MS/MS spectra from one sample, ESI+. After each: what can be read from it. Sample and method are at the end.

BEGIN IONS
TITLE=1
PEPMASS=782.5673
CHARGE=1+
60.082 3
86.097 19 C5H12N+
125.000 10
146.982 9 C2H5NaO4P+
184.074 100
185.078 3
782.571 13 C42H82NNaO8P+ (precursor)
END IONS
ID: Composition C42H82NNaO8P+; not identified further. Eluted at 758 s.

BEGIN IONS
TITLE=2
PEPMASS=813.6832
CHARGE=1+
60.082 2
86.097 18 C5H12N+
91.932 7
125.000 10 C2H6O4P+
184.074 100 C5H15NO4P+
185.077 7
END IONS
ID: Lipid: SM 42:2;O2 (C47H93N2O6P, [M+H]+). Eluted at 770 s.

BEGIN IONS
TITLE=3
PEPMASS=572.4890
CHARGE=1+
57.071 20 C4H9+
59.061 6
67.055 6 C5H7+
71.086 32 C5H11+
80.933 3
81.071 14 C6H9+
83.086 3
85.102 16 C6H13+
88.113 3
91.933 21
95.086 23 C7H11+
155.143 19 C10H19O+
156.148 3
205.821 3
325.892 3
359.223 3
383.316 100 C23H43O4+ (loss of C10H23NO2)
384.320 16
END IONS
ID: [M+NH4]+ of TG 30:0, C33H62O6 (rule-based lipid annotation). Only the total of carbons and double bonds is known. Eluted at 780 s.

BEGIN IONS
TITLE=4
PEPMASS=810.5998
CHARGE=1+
60.082 4
86.097 19 C5H12N+
91.930 3
125.000 10 C2H6O4P+
146.982 4
184.074 100 C5H15NO4P+
185.077 3
810.594 10 C46H85NO8P+ (precursor)
END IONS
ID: Likely formula C46H84NO8P ([M+H]+, ion C46H85NO8P+). Class: Glycerophospholipids. Eluted at 784 s.

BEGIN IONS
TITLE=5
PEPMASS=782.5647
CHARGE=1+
77.042 3
86.097 27 C5H12N+
91.929 4
91.934 6
125.000 12
146.982 33 C2H5NaO4P+
184.074 100
249.764 3
277.254 4 C19H33O+
322.078 4
782.566 20 C42H82NNaO8P+ (precursor)
END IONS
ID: Composition C42H82NNaO8P+; not identified further. Eluted at 788 s.

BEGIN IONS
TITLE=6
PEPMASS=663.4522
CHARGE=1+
55.030 4
57.071 19
91.930 4
251.047 5
327.078 59
328.081 5
383.141 51 C22H24O4P+
384.146 8
439.203 61 C26H32O4P+
440.209 7
495.266 100 C30H40O4P+ (loss of C12H24)
496.272 18
551.329 33 C34H48O4P+ (loss of C8H16)
552.332 6
607.391 55 C38H56O4P+ (loss of C4H8)
608.395 16
663.454 43 C42H64O4P+ (precursor)
END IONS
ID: Neutral formula C42H63O4P ([M+H]+); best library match Tris(2,4-di-tert-butylphenyl)phosphate, SMILES CC(C)(C)c1ccc(OP(=O)(Oc2ccc(C(C)(C)C)cc2C(C)(C)C)Oc2ccc(C(C)(C)C)cc2C(C)(C)C)c(C(C)(C)C)c1. Isomers are not excluded. Eluted at 789 s.

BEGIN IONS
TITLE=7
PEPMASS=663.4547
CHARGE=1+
55.030 2
57.071 20
73.029 2
91.928 4
91.933 7
124.896 2
251.049 2
279.017 3
327.079 52
328.081 3
383.141 55 C22H24O4P+
384.146 9
439.204 54 C26H32O4P+
440.209 12
495.194 2
495.266 100 C30H40O4P+ (loss of C12H24)
496.267 14
551.328 31 C34H48O4P+ (loss of C8H16)
552.333 9
607.392 43 C38H56O4P+ (loss of C4H8)
608.395 10
663.454 41 C42H64O4P+ (precursor)
END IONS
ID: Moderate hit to Tris(2,4-di-tert-butylphenyl)phosphate, CC(C)(C)c1ccc(OP(=O)(Oc2ccc(C(C)(C)C)cc2C(C)(C)C)Oc2ccc(C(C)(C)C)cc2C(C)(C)C)c(C(C)(C)C)c1; C42H63O4P as [M+H]+. The formula is firmer than the structure. Eluted at 825 s.

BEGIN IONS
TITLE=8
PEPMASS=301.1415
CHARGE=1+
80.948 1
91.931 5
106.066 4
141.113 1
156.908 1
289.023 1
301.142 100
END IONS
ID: Unassigned. Eluted at 862 s.

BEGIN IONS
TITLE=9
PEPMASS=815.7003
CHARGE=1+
59.050 2
59.061 4
86.097 13 C5H12N+
91.930 2
125.000 11 C2H6O4P+
184.074 100 C5H15NO4P+
185.077 7
521.233 2
600.004 2
815.695 4 C47H96N2O6P+ (precursor)
END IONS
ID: SM 42:1;O2, C47H95N2O6P, [M+H]+; sphingomyelin by its class-specific fragments. Sum composition; the individual chains are not resolved. Eluted at 864 s.

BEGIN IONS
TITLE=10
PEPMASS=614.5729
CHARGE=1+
57.071 23 C4H9+
59.061 2
67.055 8 C5H7+
69.071 3
71.086 33 C5H11+
74.109 2
80.948 2
81.071 13 C6H9+
83.086 9 C6H11+
85.102 17 C6H13+
88.113 3
91.929 8
95.086 19 C7H11+
97.102 5 C7H13+
109.102 12 C8H13+
111.118 3
123.117 5 C9H15+
287.837 2
313.274 18 C19H37O3+
341.305 22 C21H41O3+
579.536 100 C37H71O4+ (loss of H2O + NH3)
580.538 20
END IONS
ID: Level 3: DG 16:0_18:0 | C37H72O5 | [M+NH4]+. Eluted at 865 s.

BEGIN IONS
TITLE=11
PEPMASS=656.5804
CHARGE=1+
57.071 28 C4H9+
59.061 61
67.055 8 C5H7+
71.086 28 C5H11+
73.029 19 C3H5O2+
73.083 5
81.071 8 C6H9+
83.086 7 C6H11+
85.083 5
85.102 11 C6H13+
89.060 5
91.933 33
95.086 31 C7H11+
109.102 20 C8H13+
183.174 9 C12H23O+
411.348 8 C25H47O4+
439.379 100 C27H51O4+
440.381 19
467.409 8 C29H55O4+ (loss of C10H23NO2)
497.856 5
543.094 5
618.308 5
END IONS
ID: Lipid: TG 36:0 (C39H74O6, [M+NH4]+). Sum composition; the individual chains are not resolved. Eluted at 873 s.

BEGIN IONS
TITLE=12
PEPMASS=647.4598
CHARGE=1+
57.071 18 C4H9+
91.928 9
91.934 13
147.118 24 C11H15+
198.207 4
208.833 4
235.054 6
291.116 22
347.177 19
353.100 4
441.293 19
647.460 100 C42H64O3P+ (precursor)
END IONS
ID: Likely formula C42H63O3P ([M+H]+, ion C42H64O3P+). Class: Benzene and substituted derivatives. Eluted at 878 s.
Chance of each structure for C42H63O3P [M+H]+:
30% Irgafos 168, CC(C)(C)c1ccc(OP(Oc2ccc(C(C)(C)C)cc2C(C)(C)C)Oc2ccc(C(C)(C)C)cc2C(C)(C)C)c(C(C)(C)C)c1
5% tris(3,5-ditert-butylphenyl) phosphite, CC(C)(C)c1cc(OP(Oc2cc(C(C)(C)C)cc(C(C)(C)C)c2)Oc2cc(C(C)(C)C)cc(C(C)(C)C)c2)cc(C(C)(C)C)c1
65% something else

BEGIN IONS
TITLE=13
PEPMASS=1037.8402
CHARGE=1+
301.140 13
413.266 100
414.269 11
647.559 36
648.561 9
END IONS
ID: Unassigned. Eluted at 892 s.

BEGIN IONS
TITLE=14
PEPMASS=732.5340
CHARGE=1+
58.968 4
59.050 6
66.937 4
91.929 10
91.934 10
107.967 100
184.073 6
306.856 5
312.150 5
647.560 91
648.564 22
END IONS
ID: No confident match or formula. Eluted at 894 s.

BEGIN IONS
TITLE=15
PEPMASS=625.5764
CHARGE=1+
55.055 3 C4H7+
57.034 3
57.071 34 C4H9+
67.055 11 C5H7+
69.071 11 C5H9+
71.086 41 C5H11+
81.071 18 C6H9+
83.086 14 C6H11+
85.102 29 C6H13+
91.930 4
95.086 30 C7H11+
97.102 13 C7H13+
109.102 14 C8H13+
111.117 5 C8H15+
123.117 6 C9H15+
267.269 3 C18H35O+
341.305 41 C21H41O3+
342.309 6
607.566 100 C39H75O4+ (loss of H2O)
608.570 24
END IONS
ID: Level 3: C39H76O5 | [M+H]+ | DG 18:0_18:0 or isomer. Branching and the place of the chain on the backbone are not determined. Eluted at 895 s.

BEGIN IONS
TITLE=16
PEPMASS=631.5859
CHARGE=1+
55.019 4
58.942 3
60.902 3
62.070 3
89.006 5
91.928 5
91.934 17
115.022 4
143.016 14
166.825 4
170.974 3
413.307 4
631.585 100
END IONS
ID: No annotation. Eluted at 895 s.

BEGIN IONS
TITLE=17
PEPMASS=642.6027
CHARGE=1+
57.034 4
57.071 27 C4H9+
67.055 7 C5H7+
69.071 5 C5H9+
71.086 29 C5H11+
73.030 4
81.071 12 C6H9+
83.086 10 C6H11+
85.102 22 C6H13+
95.086 19 C7H11+
97.102 11 C7H13+
109.102 10 C8H13+
111.118 4
123.118 5 C9H15+
267.270 4 C18H35O+
341.306 49 C21H41O3+
342.308 7
607.567 100 C39H75O4+ (loss of H2O + NH3)
608.571 22
END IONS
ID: DG 18:0_18:0, C39H76O5, [M+NH4]+; diacylglycerol by its class-specific fragments. Branching and the place of the chain on the backbone are not determined. Eluted at 902 s.

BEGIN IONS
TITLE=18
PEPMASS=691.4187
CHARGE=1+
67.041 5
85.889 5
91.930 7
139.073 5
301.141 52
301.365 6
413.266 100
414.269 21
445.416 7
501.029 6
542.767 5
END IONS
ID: No annotation. Eluted at 923 s.

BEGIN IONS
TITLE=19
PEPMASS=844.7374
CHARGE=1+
59.061 24
67.055 59 C5H7+
69.071 35 C5H9+
71.087 15 C5H11+
79.055 15 C6H7+
81.071 74 C6H9+
83.086 28 C6H11+
91.933 9
93.071 20 C7H9+
95.086 62 C7H11+
97.102 23 C7H13+
109.102 30 C8H13+
121.102 18 C9H13+
123.118 14 C9H15+
135.117 18 C10H15+
263.237 14 C18H31O+
547.472 100 C35H63O4+
548.476 15
573.487 65 C37H65O4+
574.497 14
599.501 29 C39H67O4+
600.510 10
END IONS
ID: [M+NH4]+ of TG 50:4, C53H94O6 (rule-based lipid annotation). Eluted at 949 s.

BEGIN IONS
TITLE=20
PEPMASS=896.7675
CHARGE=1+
67.055 57 C5H7+
69.071 19 C5H9+
79.055 21 C6H7+
81.071 68 C6H9+
83.086 17 C6H11+
91.055 14 C7H7+
93.070 28 C7H9+
95.086 63 C7H11+
97.102 8 C7H13+
105.070 9 C8H9+
107.086 16 C8H11+
109.102 25 C8H13+
121.102 17 C9H13+
123.117 15 C9H15+
133.101 10 C10H13+
135.117 10 C10H15+
263.237 10 C18H31O+
597.489 14 C39H65O4+
599.504 100 C39H67O4+
600.507 19
601.521 16 C39H69O4+
879.742 10 C57H99O6+ (loss of NH3)
END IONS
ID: Lipid: TG 54:6 (C57H98O6, [M+NH4]+). Eluted at 955 s.

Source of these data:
Source: Homo sapiens
Mass spectrometer: Q-Exactive
Preparation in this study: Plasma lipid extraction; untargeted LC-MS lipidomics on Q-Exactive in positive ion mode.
Material: plasma
Clinical group: early-stage lung cancer
Method: positive mode LC-MS, Q-Exactive
Title: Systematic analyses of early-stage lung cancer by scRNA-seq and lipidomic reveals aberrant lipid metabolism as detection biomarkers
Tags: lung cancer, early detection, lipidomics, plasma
